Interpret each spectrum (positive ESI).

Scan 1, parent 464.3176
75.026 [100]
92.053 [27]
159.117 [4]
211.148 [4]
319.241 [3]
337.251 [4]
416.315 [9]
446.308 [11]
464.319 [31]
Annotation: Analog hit: a known compound | CSCCNC1CCC2(C)C(C1)CC(O)C1C2CC(O)C2(C)C(C(C)CCC(=O)O)CCC12 | [M+H]+ | delta -18.0106 | -H2O. Ion formula C27H46NO3S+. Suggests water lost: an anhydro form, or an in-source dehydration ion of the same compound. The link is tentative. Retention time: 394 s.
Peaks: m/z 75.026 C3H7S+; m/z 92.053 C3H10NS+; m/z 159.117 C12H15+; m/z 211.148 C16H19+; m/z 319.241 C24H31+; m/z 337.251 C24H33O+; m/z 446.308 C27H44NO2S+; m/z 464.319 C27H46NO3S+ (precursor)

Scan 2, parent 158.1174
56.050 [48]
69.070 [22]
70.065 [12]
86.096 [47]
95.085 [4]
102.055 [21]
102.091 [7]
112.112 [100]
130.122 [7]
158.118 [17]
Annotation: C8H16NO2+; most likely C8H15NO2 as [M+H]+. No structure assigned. Estimated probability 0.87. Retention time: 401 s.
Peaks: m/z 56.050 C3H6N+; m/z 69.070 C5H9+; m/z 70.065 C4H8N+; m/z 86.096 C5H12N+; m/z 95.085 C7H11+; m/z 102.055 C4H8NO2+; m/z 102.091 C5H12NO+; m/z 112.112 C7H14N+; m/z 130.122 C7H16NO+; m/z 158.118 C8H16NO2+ (precursor)
Candidates for C8H15NO2 [M+H]+, with the chance of each: 13% 2-(ethenylamino)-4-methylpentanoic acid, C=CNC(CC(C)C)C(=O)O; 4% 2-methyl-4-(2-methylpropyl)-1,3-oxazolidin-5-one, CC(C)CC1NC(C)OC1=O; 83% other

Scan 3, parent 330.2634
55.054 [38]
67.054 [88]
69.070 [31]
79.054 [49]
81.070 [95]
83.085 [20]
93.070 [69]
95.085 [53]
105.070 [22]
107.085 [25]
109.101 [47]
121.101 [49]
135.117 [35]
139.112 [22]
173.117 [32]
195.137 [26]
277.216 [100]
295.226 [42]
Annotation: C18H36NO4+; most likely C18H32O4 as [M+NH4]+. No structure assigned. Estimated probability 0.97. Retention time: 404 s.
Peaks: m/z 55.054 C4H7+; m/z 67.054 C5H7+; m/z 69.070 C5H9+; m/z 79.054 C6H7+; m/z 81.070 C6H9+; m/z 83.085 C6H11+; m/z 93.070 C7H9+; m/z 95.085 C7H11+; m/z 105.070 C8H9+; m/z 107.085 C8H11+; m/z 109.101 C8H13+; m/z 121.101 C9H13+; m/z 135.117 C10H15+; m/z 139.112 C9H15O+; m/z 173.117 C9H17O3+; m/z 277.216 C18H29O2+; m/z 295.226 C18H31O3+

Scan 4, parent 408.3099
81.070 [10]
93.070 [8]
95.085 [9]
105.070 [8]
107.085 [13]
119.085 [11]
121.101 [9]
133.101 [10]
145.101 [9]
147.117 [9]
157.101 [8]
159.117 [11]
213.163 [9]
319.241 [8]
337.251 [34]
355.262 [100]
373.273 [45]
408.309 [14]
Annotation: The ion is C24H42NO4+. Estimated probability 1.00. Retention time: 411 s.
Peaks: m/z 81.070 C6H9+; m/z 93.070 C7H9+; m/z 95.085 C7H11+; m/z 105.070 C8H9+; m/z 107.085 C8H11+; m/z 119.085 C9H11+; m/z 121.101 C9H13+; m/z 133.101 C10H13+; m/z 145.101 C11H13+; m/z 147.117 C11H15+; m/z 157.101 C12H13+; m/z 159.117 C12H15+; m/z 213.163 C16H21+; m/z 319.241 C24H31+; m/z 337.251 C24H33O+; m/z 355.262 C24H35O2+; m/z 373.273 C24H37O3+; m/z 408.309 C24H42NO4+ (precursor)
Candidates for C24H38O4 [M+NH4]+, with the chance of each: 37% Apocholic acid, CC(CCC(=O)O)C1CCC2=C3CCC4CC(O)CCC4(C)C3CC(O)C21C; 7% 7alpha-hydroxy-3-oxo-5beta-cholan-24-oate, CC(CCC(=O)O)C1CCC2C3C(O)CC4CC(=O)CCC4(C)C3CCC12C; 56% other

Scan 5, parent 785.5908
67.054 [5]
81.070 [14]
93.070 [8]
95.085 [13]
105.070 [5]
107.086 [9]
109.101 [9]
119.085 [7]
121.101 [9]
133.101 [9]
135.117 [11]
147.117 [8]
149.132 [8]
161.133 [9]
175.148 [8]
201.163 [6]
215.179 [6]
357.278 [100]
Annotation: The ion is C48H81O8+. Class: Steroids and steroid derivatives. Estimated probability 1.00. Retention time: 409 s.
Peaks: m/z 67.054 C5H7+; m/z 81.070 C6H9+; m/z 93.070 C7H9+; m/z 95.085 C7H11+; m/z 105.070 C8H9+; m/z 107.086 C8H11+; m/z 109.101 C8H13+; m/z 119.085 C9H11+; m/z 121.101 C9H13+; m/z 133.101 C10H13+; m/z 135.117 C10H15+; m/z 147.117 C11H15+; m/z 149.132 C11H17+; m/z 161.133 C12H17+; m/z 175.148 C13H19+; m/z 201.163 C15H21+; m/z 215.179 C16H23+; m/z 357.278 C24H37O2+
Candidates for C24H40O4 [2M+H]+, with the chance of each: 30% Deoxycholic acid, CC(CCC(=O)O)C1CCC2C3CCC4CC(O)CCC4(C)C3CC(O)C12C; 4% ChenoDeoxyCholic acid, CC(CCC(=O)O)C1CCC2C3C(O)CC4CC(O)CCC4(C)C3CCC12C; 66% other

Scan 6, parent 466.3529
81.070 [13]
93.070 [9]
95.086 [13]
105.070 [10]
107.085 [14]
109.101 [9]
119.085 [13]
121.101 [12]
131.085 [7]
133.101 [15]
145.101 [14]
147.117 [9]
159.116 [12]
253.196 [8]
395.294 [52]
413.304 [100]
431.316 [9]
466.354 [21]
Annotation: The ion is C27H48NO5+. Estimated probability 0.99. Retention time: 407 s.
Peaks: m/z 81.070 C6H9+; m/z 93.070 C7H9+; m/z 95.086 C7H11+; m/z 105.070 C8H9+; m/z 107.085 C8H11+; m/z 109.101 C8H13+; m/z 119.085 C9H11+; m/z 121.101 C9H13+; m/z 131.085 C10H11+; m/z 133.101 C10H13+; m/z 145.101 C11H13+; m/z 147.117 C11H15+; m/z 159.116 C12H15+; m/z 253.196 C19H25+; m/z 395.294 C27H39O2+; m/z 413.304 C27H41O3+; m/z 431.316 C27H43O4+; m/z 466.354 C27H48NO5+ (precursor)

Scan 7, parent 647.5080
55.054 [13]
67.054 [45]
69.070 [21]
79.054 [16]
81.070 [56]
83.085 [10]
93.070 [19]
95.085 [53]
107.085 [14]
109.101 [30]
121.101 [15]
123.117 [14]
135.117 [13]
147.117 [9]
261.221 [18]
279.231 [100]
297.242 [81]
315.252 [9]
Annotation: The ion is C36H71O9+. Another ion of the same compound would help confirm this. Estimated probability 0.95. Retention time: 396 s.
Peaks: m/z 55.054 C4H7+; m/z 67.054 C5H7+; m/z 69.070 C5H9+; m/z 79.054 C6H7+; m/z 81.070 C6H9+; m/z 83.085 C6H11+; m/z 93.070 C7H9+; m/z 95.085 C7H11+; m/z 107.085 C8H11+; m/z 109.101 C8H13+; m/z 121.101 C9H13+; m/z 123.117 C9H15+; m/z 135.117 C10H15+; m/z 147.117 C11H15+; m/z 261.221 C18H29O+; m/z 279.231 C18H31O2+; m/z 297.242 C18H33O3+; m/z 315.252 C18H35O4+

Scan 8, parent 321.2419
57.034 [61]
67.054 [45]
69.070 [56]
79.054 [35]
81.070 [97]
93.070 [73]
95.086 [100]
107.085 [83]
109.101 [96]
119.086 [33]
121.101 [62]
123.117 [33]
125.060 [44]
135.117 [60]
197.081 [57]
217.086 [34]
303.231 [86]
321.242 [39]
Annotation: C20H33O3+; most likely C20H32O3 as [M+H]+. No structure assigned. Estimated probability 0.82. Retention time: 397 s.
Peaks: m/z 57.034 C3H5O+; m/z 67.054 C5H7+; m/z 69.070 C5H9+; m/z 79.054 C6H7+; m/z 81.070 C6H9+; m/z 93.070 C7H9+; m/z 95.086 C7H11+; m/z 107.085 C8H11+; m/z 109.101 C8H13+; m/z 119.086 C9H11+; m/z 121.101 C9H13+; m/z 123.117 C9H15+; m/z 125.060 C7H9O2+; m/z 135.117 C10H15+; m/z 303.231 C20H31O2+; m/z 321.242 C20H33O3+ (precursor)
Candidates for C20H32O3 [M+H]+, with the chance of each: 6% CC1=C(CCC(C)CC(=O)O)C2(C)CCCC(C)(C)C2CC1=O; 5% 8,12,16-trimethyl-5-oxoheptadeca-7,11,15-trienoic acid, CC(C)=CCCC(C)=CCCC(C)=CCC(=O)CCCC(=O)O; 3% 6-Oxocativic acid, CC1=CC(=O)C2C(C)(C)CCCC2(C)C1CCC(C)CC(=O)O; 3% 8,12,16-trimethyl-4-oxoheptadeca-7,11,15-trienoic acid, CC(C)=CCCC(C)=CCCC(C)=CCCC(=O)CCC(=O)O; 83% other

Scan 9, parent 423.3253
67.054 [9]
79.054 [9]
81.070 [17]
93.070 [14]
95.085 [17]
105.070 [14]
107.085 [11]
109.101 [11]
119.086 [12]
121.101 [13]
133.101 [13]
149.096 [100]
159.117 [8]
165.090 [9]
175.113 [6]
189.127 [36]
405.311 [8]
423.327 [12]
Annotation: The ion is C29H43O2+. Estimated probability 0.99. Retention time: 408 s.
Peaks: m/z 67.054 C5H7+; m/z 79.054 C6H7+; m/z 81.070 C6H9+; m/z 93.070 C7H9+; m/z 95.085 C7H11+; m/z 105.070 C8H9+; m/z 107.085 C8H11+; m/z 109.101 C8H13+; m/z 119.086 C9H11+; m/z 121.101 C9H13+; m/z 133.101 C10H13+; m/z 149.096 C10H13O+; m/z 159.117 C12H15+; m/z 165.090 C10H13O2+; m/z 189.127 C13H17O+; m/z 423.327 C29H43O2+ (precursor)

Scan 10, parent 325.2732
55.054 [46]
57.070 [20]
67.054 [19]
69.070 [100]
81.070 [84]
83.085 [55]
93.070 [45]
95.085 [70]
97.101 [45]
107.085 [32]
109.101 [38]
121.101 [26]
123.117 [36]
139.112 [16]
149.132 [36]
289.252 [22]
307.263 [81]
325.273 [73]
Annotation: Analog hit: FA 16:1 | [M+H]+ | delta +70.0419 | +C4H6O. Ion C20H37O3+, neutral C20H36O3. The link is tentative. Retention time: 403 s.
Peaks: m/z 55.054 C4H7+; m/z 57.070 C4H9+; m/z 67.054 C5H7+; m/z 69.070 C5H9+; m/z 81.070 C6H9+; m/z 83.085 C6H11+; m/z 93.070 C7H9+; m/z 95.085 C7H11+; m/z 97.101 C7H13+; m/z 107.085 C8H11+; m/z 109.101 C8H13+; m/z 121.101 C9H13+; m/z 123.117 C9H15+; m/z 139.112 C9H15O+; m/z 149.132 C11H17+; m/z 289.252 C20H33O+; m/z 307.263 C20H35O2+; m/z 325.273 C20H37O3+ (precursor)

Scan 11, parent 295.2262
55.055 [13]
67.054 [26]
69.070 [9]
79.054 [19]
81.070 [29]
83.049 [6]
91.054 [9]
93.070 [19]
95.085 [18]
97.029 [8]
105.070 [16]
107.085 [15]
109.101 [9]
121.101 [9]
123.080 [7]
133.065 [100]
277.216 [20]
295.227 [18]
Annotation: The ion is C18H31O3+. Estimated probability 1.00. Retention time: 399 s.
Peaks: m/z 55.055 C4H7+; m/z 67.054 C5H7+; m/z 69.070 C5H9+; m/z 79.054 C6H7+; m/z 81.070 C6H9+; m/z 83.049 C5H7O+; m/z 91.054 C7H7+; m/z 93.070 C7H9+; m/z 95.085 C7H11+; m/z 97.029 C5H5O2+; m/z 105.070 C8H9+; m/z 107.085 C8H11+; m/z 109.101 C8H13+; m/z 121.101 C9H13+; m/z 123.080 C8H11O+; m/z 133.065 C9H9O+; m/z 277.216 C18H29O2+; m/z 295.227 C18H31O3+ (precursor)

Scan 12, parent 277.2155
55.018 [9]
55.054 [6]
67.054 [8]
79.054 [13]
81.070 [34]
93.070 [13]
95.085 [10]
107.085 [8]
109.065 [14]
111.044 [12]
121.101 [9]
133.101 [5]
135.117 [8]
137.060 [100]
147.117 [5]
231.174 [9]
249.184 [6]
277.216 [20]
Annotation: The ion is C18H29O2+. Estimated probability 1.00. Retention time: 408 s.
Peaks: m/z 55.018 C3H3O+; m/z 55.054 C4H7+; m/z 67.054 C5H7+; m/z 79.054 C6H7+; m/z 81.070 C6H9+; m/z 93.070 C7H9+; m/z 95.085 C7H11+; m/z 107.085 C8H11+; m/z 109.065 C7H9O+; m/z 111.044 C6H7O2+; m/z 121.101 C9H13+; m/z 133.101 C10H13+; m/z 135.117 C10H15+; m/z 137.060 C8H9O2+; m/z 147.117 C11H15+; m/z 231.174 C16H23O+; m/z 249.184 C16H25O2+; m/z 277.216 C18H29O2+ (precursor)

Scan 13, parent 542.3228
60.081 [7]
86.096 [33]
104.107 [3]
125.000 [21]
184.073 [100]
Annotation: Fragments are those of a lysophosphatidylcholine. Mass fits LPC 20:5, C28H48NO7P, as [M+H]+. Retention time: 414 s.
Peaks: m/z 60.081 C3H10N+; m/z 86.096 C5H12N+; m/z 125.000 C2H6O4P+; m/z 184.073 C5H15NO4P+

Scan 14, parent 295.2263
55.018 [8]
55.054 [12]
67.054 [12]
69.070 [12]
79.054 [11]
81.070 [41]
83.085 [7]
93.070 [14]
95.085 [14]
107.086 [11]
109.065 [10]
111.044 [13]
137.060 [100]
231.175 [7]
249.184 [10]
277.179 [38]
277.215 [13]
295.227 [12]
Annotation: The ion is C18H31O3+. Estimated probability 1.00. Retention time: 407 s.
Peaks: m/z 55.018 C3H3O+; m/z 55.054 C4H7+; m/z 67.054 C5H7+; m/z 69.070 C5H9+; m/z 79.054 C6H7+; m/z 81.070 C6H9+; m/z 83.085 C6H11+; m/z 93.070 C7H9+; m/z 95.085 C7H11+; m/z 107.086 C8H11+; m/z 109.065 C7H9O+; m/z 111.044 C6H7O2+; m/z 137.060 C8H9O2+; m/z 231.175 C16H23O+; m/z 249.184 C16H25O2+; m/z 277.215 C18H29O2+; m/z 295.227 C18H31O3+ (precursor)

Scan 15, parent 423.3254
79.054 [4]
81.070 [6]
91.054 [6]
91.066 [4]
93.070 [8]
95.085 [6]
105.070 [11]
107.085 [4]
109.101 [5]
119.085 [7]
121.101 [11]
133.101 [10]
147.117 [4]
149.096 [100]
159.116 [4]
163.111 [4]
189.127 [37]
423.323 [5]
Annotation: The ion is C29H43O2+. Class: Prenol lipids. Estimated probability 0.99. Retention time: 404 s.
Peaks: m/z 79.054 C6H7+; m/z 81.070 C6H9+; m/z 91.054 C7H7+; m/z 93.070 C7H9+; m/z 95.085 C7H11+; m/z 105.070 C8H9+; m/z 107.085 C8H11+; m/z 109.101 C8H13+; m/z 119.085 C9H11+; m/z 121.101 C9H13+; m/z 133.101 C10H13+; m/z 147.117 C11H15+; m/z 149.096 C10H13O+; m/z 159.116 C12H15+; m/z 163.111 C11H15O+; m/z 189.127 C13H17O+; m/z 423.323 C29H43O2+ (precursor)

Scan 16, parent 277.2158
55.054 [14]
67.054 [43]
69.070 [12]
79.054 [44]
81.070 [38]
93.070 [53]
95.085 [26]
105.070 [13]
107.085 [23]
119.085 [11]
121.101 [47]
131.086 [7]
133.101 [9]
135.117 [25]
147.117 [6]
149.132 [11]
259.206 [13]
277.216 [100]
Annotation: The ion is C18H29O2+. Class: Fatty Acyls. Estimated probability 1.00. Retention time: 401 s.
Peaks: m/z 55.054 C4H7+; m/z 67.054 C5H7+; m/z 69.070 C5H9+; m/z 79.054 C6H7+; m/z 81.070 C6H9+; m/z 93.070 C7H9+; m/z 95.085 C7H11+; m/z 105.070 C8H9+; m/z 107.085 C8H11+; m/z 119.085 C9H11+; m/z 121.101 C9H13+; m/z 131.086 C10H11+; m/z 133.101 C10H13+; m/z 135.117 C10H15+; m/z 147.117 C11H15+; m/z 149.132 C11H17+; m/z 259.206 C18H27O+; m/z 277.216 C18H29O2+ (precursor)

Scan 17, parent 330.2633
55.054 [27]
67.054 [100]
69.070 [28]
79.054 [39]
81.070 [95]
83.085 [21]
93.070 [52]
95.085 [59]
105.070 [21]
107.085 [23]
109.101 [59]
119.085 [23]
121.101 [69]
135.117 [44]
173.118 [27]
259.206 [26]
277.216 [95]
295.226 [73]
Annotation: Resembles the [M+NH4]+ spectrum of alprostadil (CCCCCC(O)C=CC1C(O)CC(=O)C1CCCCCCC(=O)O, m/z 372.2744); the precursor differs by -C2H2O. That gives C18H32O4 ([M+NH4]+). The formula is firmer than the structure. Retention time: 400 s.
Peaks: m/z 55.054 C4H7+; m/z 67.054 C5H7+; m/z 69.070 C5H9+; m/z 79.054 C6H7+; m/z 81.070 C6H9+; m/z 93.070 C7H9+; m/z 95.085 C7H11+; m/z 105.070 C8H9+; m/z 109.101 C8H13+; m/z 119.085 C9H11+; m/z 121.101 C9H13+; m/z 135.117 C10H15+; m/z 259.206 C18H27O+; m/z 277.216 C18H29O2+; m/z 295.226 C18H31O3+

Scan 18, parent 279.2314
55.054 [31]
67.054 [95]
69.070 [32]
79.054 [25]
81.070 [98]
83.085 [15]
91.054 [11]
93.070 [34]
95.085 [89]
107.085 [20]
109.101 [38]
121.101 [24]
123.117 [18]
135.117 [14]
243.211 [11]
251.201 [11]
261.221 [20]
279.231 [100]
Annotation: The ion is C18H31O2+. Class: Fatty Acyls. Estimated probability 1.00. Retention time: 396 s.
Peaks: m/z 55.054 C4H7+; m/z 67.054 C5H7+; m/z 69.070 C5H9+; m/z 79.054 C6H7+; m/z 81.070 C6H9+; m/z 83.085 C6H11+; m/z 91.054 C7H7+; m/z 93.070 C7H9+; m/z 95.085 C7H11+; m/z 107.085 C8H11+; m/z 109.101 C8H13+; m/z 121.101 C9H13+; m/z 123.117 C9H15+; m/z 135.117 C10H15+; m/z 243.211 C18H27+; m/z 251.201 C16H27O2+; m/z 261.221 C18H29O+; m/z 279.231 C18H31O2+ (precursor)

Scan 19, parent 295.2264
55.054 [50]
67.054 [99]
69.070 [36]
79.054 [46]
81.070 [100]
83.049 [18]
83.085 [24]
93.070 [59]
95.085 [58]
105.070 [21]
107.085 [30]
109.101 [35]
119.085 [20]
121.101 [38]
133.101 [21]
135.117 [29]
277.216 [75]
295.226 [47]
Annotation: The ion is C18H31O3+. Estimated probability 1.00. Retention time: 402 s.
Peaks: m/z 55.054 C4H7+; m/z 67.054 C5H7+; m/z 69.070 C5H9+; m/z 79.054 C6H7+; m/z 81.070 C6H9+; m/z 83.049 C5H7O+; m/z 83.085 C6H11+; m/z 93.070 C7H9+; m/z 95.085 C7H11+; m/z 105.070 C8H9+; m/z 107.085 C8H11+; m/z 109.101 C8H13+; m/z 119.085 C9H11+; m/z 121.101 C9H13+; m/z 133.101 C10H13+; m/z 135.117 C10H15+; m/z 277.216 C18H29O2+; m/z 295.226 C18H31O3+ (precursor)

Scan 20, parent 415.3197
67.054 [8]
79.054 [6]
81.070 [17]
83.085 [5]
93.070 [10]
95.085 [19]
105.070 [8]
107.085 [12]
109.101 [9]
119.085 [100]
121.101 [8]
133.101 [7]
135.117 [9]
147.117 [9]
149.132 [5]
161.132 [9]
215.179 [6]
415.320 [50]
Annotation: The ion is C27H43O3+. Estimated probability 1.00. Retention time: 410 s.
Peaks: m/z 67.054 C5H7+; m/z 79.054 C6H7+; m/z 81.070 C6H9+; m/z 83.085 C6H11+; m/z 93.070 C7H9+; m/z 95.085 C7H11+; m/z 105.070 C8H9+; m/z 107.085 C8H11+; m/z 109.101 C8H13+; m/z 119.085 C9H11+; m/z 121.101 C9H13+; m/z 133.101 C10H13+; m/z 135.117 C10H15+; m/z 147.117 C11H15+; m/z 149.132 C11H17+; m/z 161.132 C12H17+; m/z 215.179 C16H23+; m/z 415.320 C27H43O3+ (precursor)

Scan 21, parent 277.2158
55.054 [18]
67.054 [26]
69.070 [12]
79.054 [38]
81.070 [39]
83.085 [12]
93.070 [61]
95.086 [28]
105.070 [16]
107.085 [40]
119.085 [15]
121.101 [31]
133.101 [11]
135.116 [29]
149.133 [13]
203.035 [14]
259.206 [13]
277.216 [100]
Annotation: The ion is C18H29O2+. Estimated probability 1.00. Retention time: 404 s.
Peaks: m/z 55.054 C4H7+; m/z 67.054 C5H7+; m/z 69.070 C5H9+; m/z 79.054 C6H7+; m/z 81.070 C6H9+; m/z 83.085 C6H11+; m/z 93.070 C7H9+; m/z 95.086 C7H11+; m/z 105.070 C8H9+; m/z 107.085 C8H11+; m/z 119.085 C9H11+; m/z 121.101 C9H13+; m/z 133.101 C10H13+; m/z 135.116 C10H15+; m/z 149.133 C11H17+; m/z 259.206 C18H27O+; m/z 277.216 C18H29O2+ (precursor)

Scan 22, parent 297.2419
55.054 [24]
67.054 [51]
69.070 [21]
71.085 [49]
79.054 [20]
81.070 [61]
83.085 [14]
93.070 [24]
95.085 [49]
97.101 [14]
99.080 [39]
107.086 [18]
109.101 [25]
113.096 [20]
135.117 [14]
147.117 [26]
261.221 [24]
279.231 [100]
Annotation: The ion is C18H33O3+. Estimated probability 1.00. Retention time: 398 s.
Peaks: m/z 55.054 C4H7+; m/z 67.054 C5H7+; m/z 69.070 C5H9+; m/z 71.085 C5H11+; m/z 79.054 C6H7+; m/z 81.070 C6H9+; m/z 83.085 C6H11+; m/z 93.070 C7H9+; m/z 95.085 C7H11+; m/z 97.101 C7H13+; m/z 99.080 C6H11O+; m/z 107.086 C8H11+; m/z 109.101 C8H13+; m/z 113.096 C7H13O+; m/z 135.117 C10H15+; m/z 147.117 C11H15+; m/z 261.221 C18H29O+; m/z 279.231 C18H31O2+

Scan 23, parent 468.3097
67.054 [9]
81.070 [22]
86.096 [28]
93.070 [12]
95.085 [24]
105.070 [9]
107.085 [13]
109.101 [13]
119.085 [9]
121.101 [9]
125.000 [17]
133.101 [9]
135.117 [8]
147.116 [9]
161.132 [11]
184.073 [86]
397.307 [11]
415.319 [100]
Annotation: Level 3: LPC 14:0 | C22H46NO7P | [M+H]+. Retention time: 409 s.
Peaks: m/z 67.054 C5H7+; m/z 81.070 C6H9+; m/z 86.096 C5H12N+; m/z 93.070 C7H9+; m/z 95.085 C7H11+; m/z 105.070 C8H9+; m/z 107.085 C8H11+; m/z 109.101 C8H13+; m/z 119.085 C9H11+; m/z 121.101 C9H13+; m/z 125.000 C2H6O4P+; m/z 133.101 C10H13+; m/z 135.117 C10H15+; m/z 147.116 C11H15+; m/z 161.132 C12H17+; m/z 184.073 C5H15NO4P+; m/z 397.307 C20H46O5P+

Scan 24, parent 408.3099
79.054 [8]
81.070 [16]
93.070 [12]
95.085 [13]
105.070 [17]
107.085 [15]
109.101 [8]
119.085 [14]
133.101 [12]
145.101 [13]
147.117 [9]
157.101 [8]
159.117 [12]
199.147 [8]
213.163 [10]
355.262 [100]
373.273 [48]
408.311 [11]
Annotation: The ion is C24H42NO4+. Class: Steroids and steroid derivatives. Estimated probability 1.00. Retention time: 405 s.
Peaks: m/z 79.054 C6H7+; m/z 81.070 C6H9+; m/z 93.070 C7H9+; m/z 95.085 C7H11+; m/z 105.070 C8H9+; m/z 107.085 C8H11+; m/z 109.101 C8H13+; m/z 119.085 C9H11+; m/z 133.101 C10H13+; m/z 145.101 C11H13+; m/z 147.117 C11H15+; m/z 157.101 C12H13+; m/z 159.117 C12H15+; m/z 199.147 C15H19+; m/z 213.163 C16H21+; m/z 355.262 C24H35O2+; m/z 373.273 C24H37O3+; m/z 408.311 C24H42NO4+ (precursor)

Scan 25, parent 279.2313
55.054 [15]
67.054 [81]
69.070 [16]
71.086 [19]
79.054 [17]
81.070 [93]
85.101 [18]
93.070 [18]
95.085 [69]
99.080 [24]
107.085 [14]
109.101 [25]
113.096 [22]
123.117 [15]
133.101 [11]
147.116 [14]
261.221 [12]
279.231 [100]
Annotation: The ion is C18H31O2+. Estimated probability 1.00. Retention time: 399 s.
Peaks: m/z 55.054 C4H7+; m/z 67.054 C5H7+; m/z 69.070 C5H9+; m/z 71.086 C5H11+; m/z 79.054 C6H7+; m/z 81.070 C6H9+; m/z 85.101 C6H13+; m/z 93.070 C7H9+; m/z 95.085 C7H11+; m/z 99.080 C6H11O+; m/z 107.085 C8H11+; m/z 109.101 C8H13+; m/z 113.096 C7H13O+; m/z 123.117 C9H15+; m/z 133.101 C10H13+; m/z 147.116 C11H15+; m/z 261.221 C18H29O+; m/z 279.231 C18H31O2+ (precursor)

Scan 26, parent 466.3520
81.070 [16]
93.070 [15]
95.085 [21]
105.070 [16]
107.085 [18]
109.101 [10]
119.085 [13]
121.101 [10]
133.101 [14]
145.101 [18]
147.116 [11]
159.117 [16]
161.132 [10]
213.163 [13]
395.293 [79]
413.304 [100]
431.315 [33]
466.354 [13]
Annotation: The ion is C27H48NO5+. Class: Steroids and steroid derivatives. Estimated probability 1.00. Retention time: 410 s.
Peaks: m/z 81.070 C6H9+; m/z 93.070 C7H9+; m/z 95.085 C7H11+; m/z 105.070 C8H9+; m/z 107.085 C8H11+; m/z 109.101 C8H13+; m/z 119.085 C9H11+; m/z 121.101 C9H13+; m/z 133.101 C10H13+; m/z 145.101 C11H13+; m/z 147.116 C11H15+; m/z 159.117 C12H15+; m/z 161.132 C12H17+; m/z 213.163 C16H21+; m/z 395.293 C27H39O2+; m/z 413.304 C27H41O3+; m/z 431.315 C27H43O4+; m/z 466.354 C27H48NO5+ (precursor)

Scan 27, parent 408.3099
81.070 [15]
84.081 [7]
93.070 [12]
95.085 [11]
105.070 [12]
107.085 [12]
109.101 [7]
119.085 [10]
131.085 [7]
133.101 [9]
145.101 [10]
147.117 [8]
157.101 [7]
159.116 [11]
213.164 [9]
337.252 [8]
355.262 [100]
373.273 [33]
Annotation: The ion is C24H42NO4+. Estimated probability 1.00. Retention time: 402 s.
Peaks: m/z 81.070 C6H9+; m/z 93.070 C7H9+; m/z 95.085 C7H11+; m/z 105.070 C8H9+; m/z 107.085 C8H11+; m/z 109.101 C8H13+; m/z 119.085 C9H11+; m/z 131.085 C10H11+; m/z 133.101 C10H13+; m/z 145.101 C11H13+; m/z 147.117 C11H15+; m/z 157.101 C12H13+; m/z 159.116 C12H15+; m/z 213.164 C16H21+; m/z 337.252 C24H33O+; m/z 355.262 C24H35O2+; m/z 373.273 C24H37O3+

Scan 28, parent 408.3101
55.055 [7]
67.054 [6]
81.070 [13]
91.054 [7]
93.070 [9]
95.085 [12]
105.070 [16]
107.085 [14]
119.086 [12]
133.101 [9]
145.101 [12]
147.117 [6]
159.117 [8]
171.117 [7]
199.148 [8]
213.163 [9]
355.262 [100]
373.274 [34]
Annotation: The ion is C24H42NO4+. Estimated probability 1.00. Retention time: 397 s.
Peaks: m/z 55.055 C4H7+; m/z 67.054 C5H7+; m/z 81.070 C6H9+; m/z 91.054 C7H7+; m/z 93.070 C7H9+; m/z 95.085 C7H11+; m/z 105.070 C8H9+; m/z 107.085 C8H11+; m/z 119.086 C9H11+; m/z 133.101 C10H13+; m/z 145.101 C11H13+; m/z 147.117 C11H15+; m/z 159.117 C12H15+; m/z 171.117 C13H15+; m/z 199.148 C15H19+; m/z 213.163 C16H21+; m/z 355.262 C24H35O2+; m/z 373.274 C24H37O3+
Candidates for C24H38O4 [M+NH4]+, with the chance of each: 37% Apocholic acid, CC(CCC(=O)O)C1CCC2=C3CCC4CC(O)CCC4(C)C3CC(O)C21C; 7% 7alpha-hydroxy-3-oxo-5beta-cholan-24-oate, CC(CCC(=O)O)C1CCC2C3C(O)CC4CC(=O)CCC4(C)C3CCC12C; 56% other

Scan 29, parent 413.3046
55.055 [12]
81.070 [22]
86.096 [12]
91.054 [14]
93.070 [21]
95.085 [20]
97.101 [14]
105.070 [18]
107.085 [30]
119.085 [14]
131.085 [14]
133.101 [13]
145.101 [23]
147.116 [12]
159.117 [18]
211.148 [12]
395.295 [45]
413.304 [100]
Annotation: Precursor ion composition C27H41O3+; no structure assigned. Possibly an in-source product of scan 26. Retention time: 407 s.
Peaks: m/z 55.055 C4H7+; m/z 81.070 C6H9+; m/z 91.054 C7H7+; m/z 93.070 C7H9+; m/z 95.085 C7H11+; m/z 97.101 C7H13+; m/z 105.070 C8H9+; m/z 107.085 C8H11+; m/z 119.085 C9H11+; m/z 131.085 C10H11+; m/z 133.101 C10H13+; m/z 145.101 C11H13+; m/z 147.116 C11H15+; m/z 159.117 C12H15+; m/z 211.148 C16H19+; m/z 395.295 C27H39O2+; m/z 413.304 C27H41O3+ (precursor)

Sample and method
Organism or sample type: Mus musculus
Acquired on: Q Exactive
Study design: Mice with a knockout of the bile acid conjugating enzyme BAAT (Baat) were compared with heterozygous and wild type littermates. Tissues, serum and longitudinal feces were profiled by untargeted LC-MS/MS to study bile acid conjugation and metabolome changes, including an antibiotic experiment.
Extract: 70% methanol
Material: cecum
Study: BAAT knockout mouse metabolome
Repository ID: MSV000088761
